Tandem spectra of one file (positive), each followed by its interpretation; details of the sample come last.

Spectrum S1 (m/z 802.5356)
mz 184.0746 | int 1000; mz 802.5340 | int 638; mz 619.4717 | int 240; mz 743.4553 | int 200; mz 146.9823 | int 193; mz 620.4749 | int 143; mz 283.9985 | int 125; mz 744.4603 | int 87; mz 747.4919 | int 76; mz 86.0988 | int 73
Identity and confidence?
Ion formula C44H78NNaO8P+; adduct and structure open. Class: Glycerophospholipids. Eluted at 10.6 min.
Fragment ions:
  m/z 802.5340 precursor
  m/z 747.4919 C41H73NaO8P+
  m/z 146.9823 C2H5NaO4P+

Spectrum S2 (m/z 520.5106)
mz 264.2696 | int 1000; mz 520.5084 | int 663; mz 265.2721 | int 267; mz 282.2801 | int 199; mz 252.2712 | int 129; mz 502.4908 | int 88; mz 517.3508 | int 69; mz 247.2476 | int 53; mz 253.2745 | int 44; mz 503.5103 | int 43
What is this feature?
Ion formula C34H66NO2+; adduct and structure open. Class: Sphingolipids. Eluted at 12.1 min.
Fragment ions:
  m/z 520.5084 precursor
  m/z 282.2801 C18H36NO+
  m/z 264.2696 C18H34N+
  m/z 252.2712 C17H34N+

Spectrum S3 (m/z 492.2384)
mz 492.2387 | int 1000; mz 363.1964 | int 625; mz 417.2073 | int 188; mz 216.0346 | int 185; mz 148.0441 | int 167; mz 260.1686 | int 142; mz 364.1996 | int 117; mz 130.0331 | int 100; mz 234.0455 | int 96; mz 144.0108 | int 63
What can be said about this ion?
C21H38N3O8S+; most likely C21H37N3O8S as [M+H]+. No structure assigned. Class: Carboxylic acids and derivatives. Eluted at 2.6 min.
Fragment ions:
  m/z 492.2387 precursor
  m/z 417.2073 C19H33N2O6S+
  m/z 363.1964 C16H31N2O5S+
  m/z 260.1686 C13H26NO2S+
  m/z 234.0455 C8H12NO5S+
  m/z 216.0346 C8H10NO4S+
  m/z 148.0441 C5H10NO2S+
  m/z 144.0108 C5H6NO2S+
  m/z 130.0331 C5H8NOS+

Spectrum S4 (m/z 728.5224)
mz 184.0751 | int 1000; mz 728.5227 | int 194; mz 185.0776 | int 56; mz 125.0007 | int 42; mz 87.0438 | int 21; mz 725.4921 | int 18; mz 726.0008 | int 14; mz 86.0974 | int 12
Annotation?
Fragments are those of a phosphatidylcholine. Mass fits PC 32:3, C40H74NO8P, as [M+H]+. Eluted at 9.9 min.
Fragment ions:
  m/z 728.5227 precursor
  m/z 125.0007 C2H6O4P+

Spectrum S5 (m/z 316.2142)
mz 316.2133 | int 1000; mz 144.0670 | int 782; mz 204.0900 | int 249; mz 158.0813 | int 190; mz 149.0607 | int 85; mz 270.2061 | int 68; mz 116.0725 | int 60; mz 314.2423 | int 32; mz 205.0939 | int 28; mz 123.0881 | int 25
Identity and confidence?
C16H30NO5+; most likely C16H29NO5 as [M+H]+. No structure assigned. Class: Carboxylic acids and derivatives. Eluted at 2.5 min.
Fragment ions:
  m/z 316.2133 precursor
  m/z 270.2061 C15H28NO3+
  m/z 158.0813 C7H12NO3+
  m/z 149.0607 C9H9O2+
  m/z 144.0670 C6H10NO3+
  m/z 116.0725 C5H10NO2+

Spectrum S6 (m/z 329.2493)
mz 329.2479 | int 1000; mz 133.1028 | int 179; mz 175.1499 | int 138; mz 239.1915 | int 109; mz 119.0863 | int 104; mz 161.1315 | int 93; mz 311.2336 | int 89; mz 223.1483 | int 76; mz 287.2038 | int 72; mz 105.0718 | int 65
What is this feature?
Ion formula C22H33O2+; adduct and structure open. Eluted at 6.5 min.
Fragment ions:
  m/z 329.2479 precursor
  m/z 287.2038 C19H27O2+
  m/z 175.1499 C13H19+
  m/z 133.1028 C10H13+
  m/z 119.0863 C9H11+
  m/z 105.0718 C8H9+

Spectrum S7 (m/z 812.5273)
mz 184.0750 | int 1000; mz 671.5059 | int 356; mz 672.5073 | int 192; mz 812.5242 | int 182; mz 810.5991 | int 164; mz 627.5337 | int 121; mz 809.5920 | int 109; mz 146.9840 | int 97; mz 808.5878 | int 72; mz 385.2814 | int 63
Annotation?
Ion formula C47H75NO8P+; adduct and structure open. Class: Glycerophospholipids. Eluted at 9.9 min.
Fragment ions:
  m/z 812.5242 precursor
  m/z 671.5059 C45H67O4+
  m/z 146.9840 C4H4O4P+

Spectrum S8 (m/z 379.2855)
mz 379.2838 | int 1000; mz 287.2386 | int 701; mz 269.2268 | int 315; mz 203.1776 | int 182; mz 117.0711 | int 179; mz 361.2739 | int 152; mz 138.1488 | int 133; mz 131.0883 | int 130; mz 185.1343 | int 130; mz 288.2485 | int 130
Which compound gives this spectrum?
Ion formula C23H39O4+; adduct and structure open. Eluted at 5.8 min.
Fragment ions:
  m/z 379.2838 precursor
  m/z 361.2739 C23H37O3+
  m/z 287.2386 C20H31O+
  m/z 269.2268 C20H29+
  m/z 185.1343 C14H17+
  m/z 117.0711 C9H9+

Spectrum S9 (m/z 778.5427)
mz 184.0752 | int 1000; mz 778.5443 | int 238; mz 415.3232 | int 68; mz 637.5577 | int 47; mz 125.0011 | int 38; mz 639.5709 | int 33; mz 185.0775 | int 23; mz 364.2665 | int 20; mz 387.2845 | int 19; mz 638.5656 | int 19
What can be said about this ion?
Level 3: PC 36:6 | C44H76NO8P | [M+H]+. Eluted at 9.9 min.
Fragment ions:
  m/z 778.5443 precursor
  m/z 637.5577 C43H73O3+
  m/z 415.3232 C27H43O3+

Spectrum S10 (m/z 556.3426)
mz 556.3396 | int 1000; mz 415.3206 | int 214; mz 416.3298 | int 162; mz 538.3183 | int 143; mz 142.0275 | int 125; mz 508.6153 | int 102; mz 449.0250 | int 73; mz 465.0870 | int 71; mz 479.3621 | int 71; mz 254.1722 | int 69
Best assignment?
lysophosphatidylethanolamine; LPE 24:5; C29H50NO7P; [M+H]+. Eluted at 4.8 min.
Fragment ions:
  m/z 556.3396 precursor
  m/z 416.3298 C23H47NO3P+
  m/z 415.3206 C27H43O3+
  m/z 142.0275 C2H9NO4P+

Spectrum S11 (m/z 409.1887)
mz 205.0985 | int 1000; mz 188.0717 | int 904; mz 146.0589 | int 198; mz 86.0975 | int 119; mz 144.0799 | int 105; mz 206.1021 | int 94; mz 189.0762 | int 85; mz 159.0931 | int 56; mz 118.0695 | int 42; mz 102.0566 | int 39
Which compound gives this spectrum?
Ion formula C22H25N4O4+; adduct and structure open. Class: Indoles and derivatives. Eluted at 1.6 min.
Fragment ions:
  m/z 205.0985 C11H13N2O2+
  m/z 188.0717 C11H10NO2+
  m/z 159.0931 C10H11N2+
  m/z 86.0975 C5H12N+

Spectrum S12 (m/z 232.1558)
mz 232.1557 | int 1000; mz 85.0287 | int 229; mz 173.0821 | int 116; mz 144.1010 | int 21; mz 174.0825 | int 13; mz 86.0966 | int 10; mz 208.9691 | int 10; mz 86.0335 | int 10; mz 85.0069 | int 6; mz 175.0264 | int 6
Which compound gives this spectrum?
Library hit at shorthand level: CAR 4:0 | C11H21NO4 | [M+H]+. Compound class: acylcarnitine. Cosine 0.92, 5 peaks. Eluted at 1.5 min.
Fragment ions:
  m/z 232.1557 precursor
  m/z 173.0821 C8H13O4+
  m/z 85.0287 C4H5O2+

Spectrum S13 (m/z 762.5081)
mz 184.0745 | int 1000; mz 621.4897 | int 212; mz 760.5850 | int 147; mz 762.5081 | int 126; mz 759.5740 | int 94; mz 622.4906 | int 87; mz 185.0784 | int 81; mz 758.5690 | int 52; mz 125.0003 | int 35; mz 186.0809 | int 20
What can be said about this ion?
Ion formula C43H73NO8P+; adduct and structure open. Class: Glycerophospholipids. Eluted at 9.8 min.
Fragment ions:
  m/z 762.5081 precursor
  m/z 184.0745 C5H15NO4P+

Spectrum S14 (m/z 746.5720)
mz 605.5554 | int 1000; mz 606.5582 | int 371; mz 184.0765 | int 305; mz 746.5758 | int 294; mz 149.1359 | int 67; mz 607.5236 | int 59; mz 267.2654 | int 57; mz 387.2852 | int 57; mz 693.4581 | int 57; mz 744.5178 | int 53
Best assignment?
Ion formula C41H81NO8P+; adduct and structure open. Class: Glycerophospholipids. Eluted at 12.9 min.
Fragment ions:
  m/z 746.5758 precursor
  m/z 605.5554 C39H73O4+
  m/z 184.0765 C12H10NO+

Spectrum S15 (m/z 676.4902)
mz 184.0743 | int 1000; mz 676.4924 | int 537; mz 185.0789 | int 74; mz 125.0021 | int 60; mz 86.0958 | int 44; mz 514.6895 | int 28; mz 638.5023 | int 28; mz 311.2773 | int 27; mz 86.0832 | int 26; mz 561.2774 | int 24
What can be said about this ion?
phosphatidylcholine; PC 28:1; C36H70NO8P; [M+H]+. Eluted at 9.1 min.
Fragment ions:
  m/z 676.4924 precursor
  m/z 184.0743 C5H15NO4P+
  m/z 125.0021 C2H6O4P+
  m/z 86.0958 C5H12N+

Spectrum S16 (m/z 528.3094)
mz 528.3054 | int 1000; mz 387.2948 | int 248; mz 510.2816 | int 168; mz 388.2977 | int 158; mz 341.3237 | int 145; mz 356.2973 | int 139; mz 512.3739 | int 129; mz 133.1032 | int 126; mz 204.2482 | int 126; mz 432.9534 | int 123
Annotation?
Precursor ion composition C27H47NO7P+; no structure assigned. Eluted at 4.0 min.
Fragment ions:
  m/z 528.3054 precursor
  m/z 388.2977 C21H43NO3P+
  m/z 387.2948 C25H39O3+
  m/z 356.2973 C24H38NO+
  m/z 341.3237 C25H41+
  m/z 133.1032 C10H13+

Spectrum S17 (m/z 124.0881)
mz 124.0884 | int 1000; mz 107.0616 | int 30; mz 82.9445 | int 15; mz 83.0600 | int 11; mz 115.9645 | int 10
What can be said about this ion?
Ion formula C6H10N3+; adduct and structure open. Eluted at 12.8 min.
Fragment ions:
  m/z 124.0884 precursor
  m/z 107.0616 C6H7N2+
  m/z 83.0600 C4H7N2+

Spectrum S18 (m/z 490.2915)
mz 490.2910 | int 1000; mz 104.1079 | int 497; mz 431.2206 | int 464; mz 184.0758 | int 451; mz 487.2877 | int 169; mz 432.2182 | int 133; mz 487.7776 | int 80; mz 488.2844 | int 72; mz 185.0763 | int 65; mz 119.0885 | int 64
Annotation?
[M+Na]+ of C22H46NO7P. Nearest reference: LPC 14:0; the fit is partial. Belongs to lysophosphatidylcholine. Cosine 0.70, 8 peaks. Eluted at 3.4 min.
Fragment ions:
  m/z 432.2182 C18H36NNaO7P+
  m/z 431.2206 C19H37NaO7P+
  m/z 104.1079 C5H14NO+

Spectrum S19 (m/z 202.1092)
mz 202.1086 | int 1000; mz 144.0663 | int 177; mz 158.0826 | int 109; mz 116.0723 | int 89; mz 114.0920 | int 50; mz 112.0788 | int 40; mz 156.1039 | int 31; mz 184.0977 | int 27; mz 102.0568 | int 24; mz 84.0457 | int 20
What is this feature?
C9H16NO4+; most likely C9H15NO4 as [M+H]+. No structure assigned. Class: Carboxylic acids and derivatives. Eluted at 1.8 min.
Candidates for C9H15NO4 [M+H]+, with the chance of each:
  CC(=O)CC(C)NC(C(C)=O)C(=O)O (in silico) (0.18)
  not listed (0.82)
Fragment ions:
  m/z 202.1086 precursor
  m/z 184.0977 C9H14NO3+
  m/z 158.0826 C7H12NO3+
  m/z 156.1039 C8H14NO2+
  m/z 144.0663 C6H10NO3+
  m/z 116.0723 C5H10NO2+
  m/z 114.0920 C6H12NO+
  m/z 102.0568 C4H8NO2+
  m/z 84.0457 C4H6NO+

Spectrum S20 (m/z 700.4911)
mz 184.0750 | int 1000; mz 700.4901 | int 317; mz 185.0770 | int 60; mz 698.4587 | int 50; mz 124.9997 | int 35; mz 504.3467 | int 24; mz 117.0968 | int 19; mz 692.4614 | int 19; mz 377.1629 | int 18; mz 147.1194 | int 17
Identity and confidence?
phosphatidylcholine; PC 30:3; C38H70NO8P; [M+H]+. Eluted at 8.9 min.

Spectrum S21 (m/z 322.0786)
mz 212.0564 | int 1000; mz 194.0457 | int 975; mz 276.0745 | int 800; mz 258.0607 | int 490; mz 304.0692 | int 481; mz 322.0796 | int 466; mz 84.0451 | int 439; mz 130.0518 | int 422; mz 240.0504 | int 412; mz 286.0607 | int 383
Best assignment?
C11H16NO10+; most likely C11H15NO10 as [M+H]+. No structure assigned. Class: Carboxylic acids and derivatives. Eluted at 0.4 min.
Candidates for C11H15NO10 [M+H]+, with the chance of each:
  O=C(O)CCC(NC(=O)CC(O)(CC(=O)O)C(=O)O)C(=O)O (0.37)
  O=C(O)CCC(NC(=O)C(O)(CC(=O)O)CC(=O)O)C(=O)O (0.11)
  NC(CCC(=O)O)C(=O)OC(CC(=O)O)(CC(=O)O)C(=O)O (0.06)
  not listed (0.46)
Fragment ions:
  m/z 322.0796 precursor
  m/z 304.0692 C11H14NO9+
  m/z 276.0745 C10H14NO8+
  m/z 258.0607 C10H12NO7+
  m/z 240.0504 C10H10NO6+
  m/z 212.0564 C9H10NO5+
  m/z 194.0457 C9H8NO4+
  m/z 130.0518 C5H8NO3+
  m/z 84.0451 C4H6NO+

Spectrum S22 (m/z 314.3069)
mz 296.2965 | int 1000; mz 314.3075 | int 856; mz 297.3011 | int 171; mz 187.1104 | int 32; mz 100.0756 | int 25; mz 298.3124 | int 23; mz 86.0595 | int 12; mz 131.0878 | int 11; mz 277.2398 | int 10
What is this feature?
C19H40NO2+; most likely C19H39NO2 as [M+H]+. No structure assigned. Eluted at 3.8 min.
Fragment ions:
  m/z 314.3075 precursor
  m/z 296.2965 C19H38NO+

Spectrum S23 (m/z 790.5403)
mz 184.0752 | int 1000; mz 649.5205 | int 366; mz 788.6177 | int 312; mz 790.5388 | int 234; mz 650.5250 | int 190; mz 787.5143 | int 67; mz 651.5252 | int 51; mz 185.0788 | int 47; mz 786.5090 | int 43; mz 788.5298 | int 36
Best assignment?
Ion formula C45H77NO8P+; adduct and structure open. Class: Glycerophospholipids. Eluted at 10.8 min.
Fragment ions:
  m/z 790.5388 precursor
  m/z 650.5250 C39H73NO4P+

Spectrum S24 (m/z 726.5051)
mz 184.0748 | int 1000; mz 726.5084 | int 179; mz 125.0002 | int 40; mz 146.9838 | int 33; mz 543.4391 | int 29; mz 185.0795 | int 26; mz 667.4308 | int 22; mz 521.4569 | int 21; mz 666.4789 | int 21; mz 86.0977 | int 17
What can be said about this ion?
C40H73NO8P+; most likely C40H72NO8P as [M+H]+. No structure assigned. Class: Glycerophospholipids. Eluted at 10.6 min.
Fragment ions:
  m/z 726.5084 precursor
  m/z 184.0748 C5H15NO4P+

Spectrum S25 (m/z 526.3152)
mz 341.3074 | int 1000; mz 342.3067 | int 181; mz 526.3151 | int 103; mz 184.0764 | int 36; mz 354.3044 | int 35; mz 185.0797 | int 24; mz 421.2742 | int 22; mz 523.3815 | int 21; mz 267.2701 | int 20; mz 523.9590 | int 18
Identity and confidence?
Ion formula C24H49NO9P+; adduct and structure open. Class: Glycerophospholipids. Eluted at 4.6 min.
Fragment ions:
  m/z 526.3151 precursor
  m/z 341.3074 C21H41O3+

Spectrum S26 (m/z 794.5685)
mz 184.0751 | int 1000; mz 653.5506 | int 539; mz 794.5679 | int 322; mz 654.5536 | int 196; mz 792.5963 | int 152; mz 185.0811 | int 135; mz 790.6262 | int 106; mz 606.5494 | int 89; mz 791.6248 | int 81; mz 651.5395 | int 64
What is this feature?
Ion formula C45H81NO8P+; adduct and structure open. Class: Glycerophospholipids. Eluted at 9.5 min.
Fragment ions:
  m/z 794.5679 precursor
  m/z 606.5494 C38H72NO4+

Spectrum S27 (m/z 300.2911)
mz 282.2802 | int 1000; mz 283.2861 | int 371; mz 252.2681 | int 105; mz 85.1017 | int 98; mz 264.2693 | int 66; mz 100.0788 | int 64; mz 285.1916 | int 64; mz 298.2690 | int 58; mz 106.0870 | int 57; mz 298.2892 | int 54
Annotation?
Ion formula C18H38NO2+; adduct and structure open. Eluted at 3.6 min.
Fragment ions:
  m/z 282.2802 C18H36NO+
  m/z 264.2693 C18H34N+
  m/z 252.2681 C17H34N+
  m/z 106.0870 C4H12NO2+
  m/z 85.1017 C6H13+

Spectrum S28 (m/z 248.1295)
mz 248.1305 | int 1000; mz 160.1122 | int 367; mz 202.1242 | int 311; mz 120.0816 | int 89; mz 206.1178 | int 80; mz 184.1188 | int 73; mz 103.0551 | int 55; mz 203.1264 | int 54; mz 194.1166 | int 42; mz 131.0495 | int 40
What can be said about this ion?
C14H18NO3+; most likely C14H17NO3 as [M+H]+. No structure assigned. Class: Carboxylic acids and derivatives. Eluted at 2.5 min.
Candidates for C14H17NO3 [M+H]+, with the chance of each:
  2-(4-oxopent-2-en-2-ylamino)-3-phenylpropanoic acid, CC(=O)C=C(C)NC(Cc1ccccc1)C(=O)O (0.35)
  not listed (0.65)
Fragment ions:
  m/z 248.1305 precursor
  m/z 206.1178 C12H16NO2+
  m/z 202.1242 C13H16NO+
  m/z 160.1122 C11H14N+
  m/z 131.0495 C9H7O+
  m/z 120.0816 C8H10N+
  m/z 103.0551 C8H7+

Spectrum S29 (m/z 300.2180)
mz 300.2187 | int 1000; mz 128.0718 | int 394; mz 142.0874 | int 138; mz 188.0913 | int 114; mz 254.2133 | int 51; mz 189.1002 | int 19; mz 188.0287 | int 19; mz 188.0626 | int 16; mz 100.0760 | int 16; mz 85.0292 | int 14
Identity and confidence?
C16H30NO4+; most likely C16H29NO4 as [M+H]+. No structure assigned. Class: Carboxylic acids and derivatives. Eluted at 2.6 min.
Candidates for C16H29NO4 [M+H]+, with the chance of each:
  4-(2-ethylhexoxy)-4-oxo-2-pyrrolidin-1-ylbutanoic acid, CCCCC(CC)COC(=O)CC(C(=O)O)N1CCCC1 (0.22)
  CCCCC(CC)COC(=O)CCN1CCCC1C(=O)O (in silico) (0.08)
  not listed (0.70)
Fragment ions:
  m/z 300.2187 precursor
  m/z 254.2133 C15H28NO2+
  m/z 188.0913 C8H14NO4+
  m/z 142.0874 C7H12NO2+
  m/z 128.0718 C6H10NO2+

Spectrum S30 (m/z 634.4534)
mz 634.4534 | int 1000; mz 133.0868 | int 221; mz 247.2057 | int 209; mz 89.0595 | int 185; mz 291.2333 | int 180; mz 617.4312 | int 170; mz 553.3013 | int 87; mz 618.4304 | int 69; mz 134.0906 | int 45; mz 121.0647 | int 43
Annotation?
Ion formula C33H64NO10+; adduct and structure open. Class: Phenol ethers. Eluted at 4.9 min.
Fragment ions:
  m/z 634.4534 precursor
  m/z 618.4304 C32H60NO10+
  m/z 617.4312 C33H61O10+
  m/z 291.2333 C19H31O2+
  m/z 247.2057 C17H27O+
  m/z 133.0868 C6H13O3+
  m/z 121.0647 C8H9O+
  m/z 89.0595 C4H9O2+

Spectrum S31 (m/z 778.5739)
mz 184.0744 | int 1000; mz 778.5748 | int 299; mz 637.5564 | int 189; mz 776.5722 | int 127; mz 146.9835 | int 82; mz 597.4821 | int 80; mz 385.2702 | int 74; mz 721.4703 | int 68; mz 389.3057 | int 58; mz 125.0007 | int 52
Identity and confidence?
Ion formula C45H81NO7P+; adduct and structure open. Class: Glycerophospholipids. Eluted at 9.4 min.
Fragment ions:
  m/z 389.3057 C25H41O3+
  m/z 184.0744 C5H15NO4P+
  m/z 146.9835 C4H4O4P+
  m/z 125.0007 C2H6O4P+

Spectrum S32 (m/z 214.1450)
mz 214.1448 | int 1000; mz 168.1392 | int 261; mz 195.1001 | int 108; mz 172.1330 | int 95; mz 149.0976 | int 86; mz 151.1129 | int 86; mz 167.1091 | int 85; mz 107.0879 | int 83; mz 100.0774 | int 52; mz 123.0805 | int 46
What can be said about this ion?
Ion formula C11H20NO3+; adduct and structure open. Eluted at 2.4 min.
Fragment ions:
  m/z 214.1448 precursor
  m/z 172.1330 C9H18NO2+
  m/z 168.1392 C10H18NO+
  m/z 167.1091 C10H15O2+
  m/z 151.1129 C10H15O+
  m/z 149.0976 C10H13O+
  m/z 123.0805 C8H11O+
  m/z 100.0774 C5H10NO+

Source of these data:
Species: Mus musculus
MS platform: maXis
Material: fetal brain
Treatment: poly I:C, no Streptococcus
Study: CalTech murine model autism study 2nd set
